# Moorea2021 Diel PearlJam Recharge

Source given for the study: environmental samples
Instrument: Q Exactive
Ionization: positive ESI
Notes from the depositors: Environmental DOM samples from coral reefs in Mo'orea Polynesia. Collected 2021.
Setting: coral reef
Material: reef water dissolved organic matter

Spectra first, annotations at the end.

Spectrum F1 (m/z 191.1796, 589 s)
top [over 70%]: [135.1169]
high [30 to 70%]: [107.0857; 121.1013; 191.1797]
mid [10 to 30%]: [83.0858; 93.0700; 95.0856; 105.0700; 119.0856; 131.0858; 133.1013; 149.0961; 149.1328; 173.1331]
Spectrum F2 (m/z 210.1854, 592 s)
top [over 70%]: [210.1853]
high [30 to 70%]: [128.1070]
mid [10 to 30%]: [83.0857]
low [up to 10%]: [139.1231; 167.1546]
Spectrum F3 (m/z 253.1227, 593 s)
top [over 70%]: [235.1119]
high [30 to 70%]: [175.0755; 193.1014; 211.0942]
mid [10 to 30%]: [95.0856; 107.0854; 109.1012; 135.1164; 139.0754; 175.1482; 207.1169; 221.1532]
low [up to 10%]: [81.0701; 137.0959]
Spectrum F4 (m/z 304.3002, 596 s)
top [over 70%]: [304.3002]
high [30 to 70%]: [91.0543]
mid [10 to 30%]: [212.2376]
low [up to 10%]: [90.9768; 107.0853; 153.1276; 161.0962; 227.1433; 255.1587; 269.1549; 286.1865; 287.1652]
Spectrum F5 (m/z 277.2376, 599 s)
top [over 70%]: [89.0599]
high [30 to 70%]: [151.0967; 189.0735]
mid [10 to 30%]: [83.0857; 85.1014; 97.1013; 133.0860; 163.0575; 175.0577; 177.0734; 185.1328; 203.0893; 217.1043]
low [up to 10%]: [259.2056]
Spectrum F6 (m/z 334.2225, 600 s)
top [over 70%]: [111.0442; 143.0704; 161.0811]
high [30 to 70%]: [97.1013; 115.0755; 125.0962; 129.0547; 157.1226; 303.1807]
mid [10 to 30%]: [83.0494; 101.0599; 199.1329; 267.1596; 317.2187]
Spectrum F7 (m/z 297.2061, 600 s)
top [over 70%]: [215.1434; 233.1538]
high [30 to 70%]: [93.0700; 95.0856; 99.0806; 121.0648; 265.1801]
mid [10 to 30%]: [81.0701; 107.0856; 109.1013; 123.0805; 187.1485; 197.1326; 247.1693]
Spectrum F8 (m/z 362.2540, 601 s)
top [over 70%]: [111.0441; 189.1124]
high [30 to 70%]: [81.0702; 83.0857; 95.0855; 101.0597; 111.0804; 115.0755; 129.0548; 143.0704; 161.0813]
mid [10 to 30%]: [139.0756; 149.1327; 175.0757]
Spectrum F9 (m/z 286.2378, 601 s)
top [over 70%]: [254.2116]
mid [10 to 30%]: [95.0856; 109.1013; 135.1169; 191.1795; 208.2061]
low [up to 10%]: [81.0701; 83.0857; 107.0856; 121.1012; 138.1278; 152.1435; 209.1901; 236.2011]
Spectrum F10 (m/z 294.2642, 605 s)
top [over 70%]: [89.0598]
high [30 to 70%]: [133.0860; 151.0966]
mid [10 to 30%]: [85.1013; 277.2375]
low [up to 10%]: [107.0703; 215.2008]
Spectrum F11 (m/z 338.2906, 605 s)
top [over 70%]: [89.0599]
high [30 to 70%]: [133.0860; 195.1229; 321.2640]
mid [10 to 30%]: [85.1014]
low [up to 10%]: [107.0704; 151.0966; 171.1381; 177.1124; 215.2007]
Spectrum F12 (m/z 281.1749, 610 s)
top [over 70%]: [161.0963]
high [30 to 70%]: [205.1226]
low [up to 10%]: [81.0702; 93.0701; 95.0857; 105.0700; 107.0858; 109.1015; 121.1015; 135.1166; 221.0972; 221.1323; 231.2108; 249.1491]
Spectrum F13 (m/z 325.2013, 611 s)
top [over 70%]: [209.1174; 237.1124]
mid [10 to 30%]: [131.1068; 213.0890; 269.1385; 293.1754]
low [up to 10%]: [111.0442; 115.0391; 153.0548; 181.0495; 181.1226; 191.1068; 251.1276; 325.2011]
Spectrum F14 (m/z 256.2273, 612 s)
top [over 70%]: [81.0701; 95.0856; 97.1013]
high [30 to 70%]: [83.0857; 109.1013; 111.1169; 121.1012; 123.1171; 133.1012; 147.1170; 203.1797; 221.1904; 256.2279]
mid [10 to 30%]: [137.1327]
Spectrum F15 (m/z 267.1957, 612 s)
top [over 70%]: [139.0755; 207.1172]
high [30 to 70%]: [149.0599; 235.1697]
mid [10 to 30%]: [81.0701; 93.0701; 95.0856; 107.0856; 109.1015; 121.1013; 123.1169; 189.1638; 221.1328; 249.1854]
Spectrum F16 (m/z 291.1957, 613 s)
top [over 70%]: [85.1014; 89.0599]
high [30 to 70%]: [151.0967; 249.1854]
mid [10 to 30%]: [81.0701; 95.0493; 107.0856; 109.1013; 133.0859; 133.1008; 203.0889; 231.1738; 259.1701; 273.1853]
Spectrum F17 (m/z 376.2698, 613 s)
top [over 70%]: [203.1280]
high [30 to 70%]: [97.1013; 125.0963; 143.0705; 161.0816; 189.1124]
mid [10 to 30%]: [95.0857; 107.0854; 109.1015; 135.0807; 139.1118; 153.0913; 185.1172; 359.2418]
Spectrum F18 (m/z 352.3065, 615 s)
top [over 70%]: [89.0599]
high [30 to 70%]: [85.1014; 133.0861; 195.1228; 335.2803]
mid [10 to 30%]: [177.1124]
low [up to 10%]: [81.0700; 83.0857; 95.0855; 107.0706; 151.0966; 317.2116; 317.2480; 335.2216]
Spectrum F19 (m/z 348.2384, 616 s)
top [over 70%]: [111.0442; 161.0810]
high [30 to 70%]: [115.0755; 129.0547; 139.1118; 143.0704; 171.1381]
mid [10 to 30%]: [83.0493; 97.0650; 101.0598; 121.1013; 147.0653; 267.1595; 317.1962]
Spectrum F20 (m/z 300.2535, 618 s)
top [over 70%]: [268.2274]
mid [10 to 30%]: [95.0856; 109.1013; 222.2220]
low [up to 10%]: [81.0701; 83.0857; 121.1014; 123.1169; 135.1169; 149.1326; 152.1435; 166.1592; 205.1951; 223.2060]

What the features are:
F1 (191.1796): Ion formula C14H23+; adduct and structure open.
Assigned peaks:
83.0858 C6H11+
93.0700 C7H9+
95.0856 C7H11+
105.0700 C8H9+
107.0857 C8H11+
119.0856 C9H11+
121.1013 C9H13+
133.1013 C10H13+
135.1169 C10H15+
149.1328 C11H17+
191.1797 C14H23+ precursor
F2 (210.1854): Likely formula C13H23NO ([M+H]+, ion C13H24NO+).
Assigned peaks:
83.0857 C6H11+
128.1070 C7H14NO+
210.1853 C13H24NO+ precursor
F3 (253.1227): Ion formula C17H17O2+; adduct and structure open.
Assigned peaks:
81.0701 C6H9+
95.0856 C7H11+
107.0854 C8H11+
137.0959 C9H13O+
139.0754 C8H11O2+
175.0755 C11H11O2+
193.1014 C15H13+
207.1169 C16H15+
235.1119 C17H15O+
F4 (304.3002): [M]+ of C21H38N: Benzododecinium, CCCCCCCCCCCC[N+](C)(C)Cc1ccccc1, or an isomer much like it.
Assigned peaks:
91.0543 C7H7+
212.2376 C14H30N+
304.3002 C21H38N+ precursor
Possible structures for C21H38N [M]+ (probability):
0.95 Benzododecinium, CCCCCCCCCCCC[N+](C)(C)Cc1ccccc1
0.05 something else
F5 (277.2376): Likely formula C15H32O4 ([M+H]+, ion C15H33O4+).
Assigned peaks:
83.0857 C6H11+
85.1014 C6H13+
97.1013 C7H13+
151.0967 C6H15O4+
Possible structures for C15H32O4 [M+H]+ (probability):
0.17 2-[2-(2-nonoxyethoxy)ethoxy]ethanol, CCCCCCCCCOCCOCCOCCO
0.83 something else
F6 (334.2225): Likely formula C16H28O6 ([M+NH4]+, ion C16H32NO6+).
Assigned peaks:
83.0494 C5H7O+
97.1013 C7H13+
101.0599 C5H9O2+
111.0442 C6H7O2+
115.0755 C6H11O2+
125.0962 C8H13O+
129.0547 C6H9O3+
143.0704 C7H11O3+
157.1226 C9H17O2+
161.0811 C7H13O4+
199.1329 C11H19O3+
267.1596 C15H23O4+
303.1807 C15H27O6+
F7 (297.2061): Ion formula C17H29O4+; adduct and structure open.
Assigned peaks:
81.0701 C6H9+
93.0700 C7H9+
95.0856 C7H11+
99.0806 C6H11O+
107.0856 C8H11+
109.1013 C8H13+
121.0648 C8H9O+
123.0805 C8H11O+
187.1485 C14H19+
197.1326 C15H17+
215.1434 C15H19O+
233.1538 C15H21O2+
247.1693 C16H23O2+
265.1801 C16H25O3+
F8 (362.2540): Ion formula C18H36NO6+; adduct and structure open. Class: Fatty Acyls.
Assigned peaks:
81.0702 C6H9+
83.0857 C6H11+
95.0855 C7H11+
101.0597 C5H9O2+
111.0441 C6H7O2+
111.0804 C7H11O+
115.0755 C6H11O2+
129.0548 C6H9O3+
139.0756 C8H11O2+
143.0704 C7H11O3+
149.1327 C11H17+
161.0813 C7H13O4+
175.0757 C11H11O2+
189.1124 C9H17O4+
F9 (286.2378): Likely formula C16H31NO3 ([M+H]+, ion C16H32NO3+).
Assigned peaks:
81.0701 C6H9+
83.0857 C6H11+
95.0856 C7H11+
107.0856 C8H11+
109.1013 C8H13+
121.1012 C9H13+
135.1169 C10H15+
138.1278 C9H16N+
152.1435 C10H18N+
191.1795 C14H23+
208.2061 C14H26N+
209.1901 C14H25O+
236.2011 C15H26NO+
254.2116 C15H28NO2+
F10 (294.2642): Likely formula C15H32O4 ([M+NH4]+, ion C15H36NO4+).
Assigned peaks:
85.1013 C6H13+
107.0703 C4H11O3+
151.0966 C6H15O4+
277.2375 C15H33O4+
Possible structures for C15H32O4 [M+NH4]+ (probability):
0.45 2-[2-(2-nonoxyethoxy)ethoxy]ethanol, CCCCCCCCCOCCOCCOCCO
0.04 2-[2-[2-(7-methyloctoxy)ethoxy]ethoxy]ethanol, CC(C)CCCCCCOCCOCCOCCO
0.51 something else
F11 (338.2906): Likely formula C17H36O5 ([M+NH4]+, ion C17H40NO5+).
Assigned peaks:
85.1014 C6H13+
107.0704 C4H11O3+
151.0966 C6H15O4+
171.1381 C10H19O2+
195.1229 C8H19O5+
321.2640 C17H37O5+
Possible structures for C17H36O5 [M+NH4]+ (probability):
0.34 2-[2-[2-(2-nonoxyethoxy)ethoxy]ethoxy]ethanol, CCCCCCCCCOCCOCCOCCOCCO
0.06 2-[2-[2-[2-(7-methyloctoxy)ethoxy]ethoxy]ethoxy]ethanol, CC(C)CCCCCCOCCOCCOCCOCCO
0.60 something else
F12 (281.1749): Likely formula C16H24O4 ([M+H]+, ion C16H25O4+).
Assigned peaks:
81.0702 C6H9+
95.0857 C7H11+
105.0700 C8H9+
107.0858 C8H11+
109.1015 C8H13+
121.1015 C9H13+
135.1166 C10H15+
161.0963 C11H13O+
205.1226 C13H17O2+
249.1491 C15H21O3+
Possible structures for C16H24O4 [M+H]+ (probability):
0.18 COCCOCCOC(=O)c1ccc(C(C)(C)C)cc1 (in silico)
0.82 something else
F13 (325.2013): Likely formula C18H28O5 ([M+H]+, ion C18H29O5+).
Assigned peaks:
111.0442 C6H7O2+
131.1068 C7H15O2+
153.0548 C8H9O3+
181.0495 C9H9O4+
191.1068 C12H15O2+
209.1174 C12H17O3+
237.1124 C13H17O4+
269.1385 C14H21O5+
293.1754 C17H25O4+
325.2011 C18H29O5+ precursor
F14 (256.2273): Ion formula C15H30NO2+; adduct and structure open.
Assigned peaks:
81.0701 C6H9+
83.0857 C6H11+
95.0856 C7H11+
97.1013 C7H13+
109.1013 C8H13+
111.1169 C8H15+
121.1012 C9H13+
123.1171 C9H15+
133.1012 C10H13+
137.1327 C10H17+
203.1797 C15H23+
221.1904 C15H25O+
256.2279 C15H30NO2+ precursor
F15 (267.1957): Likely formula C16H26O3 ([M+H]+, ion C16H27O3+).
Assigned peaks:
81.0701 C6H9+
93.0701 C7H9+
95.0856 C7H11+
107.0856 C8H11+
109.1015 C8H13+
121.1013 C9H13+
123.1169 C9H15+
139.0755 C8H11O2+
189.1638 C14H21+
235.1697 C15H23O2+
249.1854 C16H25O2+
F16 (291.1957): Likely formula C18H26O3 ([M+H]+, ion C18H27O3+).
Assigned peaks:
81.0701 C6H9+
85.1014 C6H13+
95.0493 C6H7O+
107.0856 C8H11+
109.1013 C8H13+
133.1008 C10H13+
231.1738 C16H23O+
249.1854 C16H25O2+
259.1701 C17H23O2+
273.1853 C18H25O2+
F17 (376.2698): Ion formula C19H38NO6+; adduct and structure open.
Assigned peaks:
95.0857 C7H11+
97.1013 C7H13+
107.0854 C8H11+
109.1015 C8H13+
125.0963 C8H13O+
135.0807 C9H11O+
139.1118 C9H15O+
143.0705 C7H11O3+
153.0913 C9H13O2+
161.0816 C7H13O4+
185.1172 C10H17O3+
189.1124 C9H17O4+
203.1280 C10H19O4+
F18 (352.3065): Likely formula C18H38O5 ([M+NH4]+, ion C18H42NO5+).
Assigned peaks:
81.0700 C6H9+
83.0857 C6H11+
85.1014 C6H13+
95.0855 C7H11+
107.0706 C4H11O3+
151.0966 C6H15O4+
195.1228 C8H19O5+
335.2803 C18H39O5+
Possible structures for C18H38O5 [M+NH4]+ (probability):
0.37 2-[2-[2-(2-decoxyethoxy)ethoxy]ethoxy]ethanol, CCCCCCCCCCOCCOCCOCCOCCO
0.05 2-[2-[2-[2-(8-methylnonoxy)ethoxy]ethoxy]ethoxy]ethanol, CC(C)CCCCCCCOCCOCCOCCOCCO
0.58 something else
F19 (348.2384): Likely formula C17H30O6 ([M+NH4]+, ion C17H34NO6+). Class: Fatty Acyls.
Assigned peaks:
83.0493 C5H7O+
97.0650 C6H9O+
101.0598 C5H9O2+
111.0442 C6H7O2+
115.0755 C6H11O2+
121.1013 C9H13+
129.0547 C6H9O3+
139.1118 C9H15O+
143.0704 C7H11O3+
147.0653 C6H11O4+
161.0810 C7H13O4+
171.1381 C10H19O2+
267.1595 C15H23O4+
317.1962 C16H29O6+
F20 (300.2535): Ion formula C17H34NO3+; adduct and structure open.
Assigned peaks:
81.0701 C6H9+
83.0857 C6H11+
95.0856 C7H11+
109.1013 C8H13+
121.1014 C9H13+
123.1169 C9H15+
135.1169 C10H15+
149.1326 C11H17+
152.1435 C10H18N+
166.1592 C11H20N+
205.1951 C15H25+
222.2220 C15H28N+
223.2060 C15H27O+
268.2274 C16H30NO2+
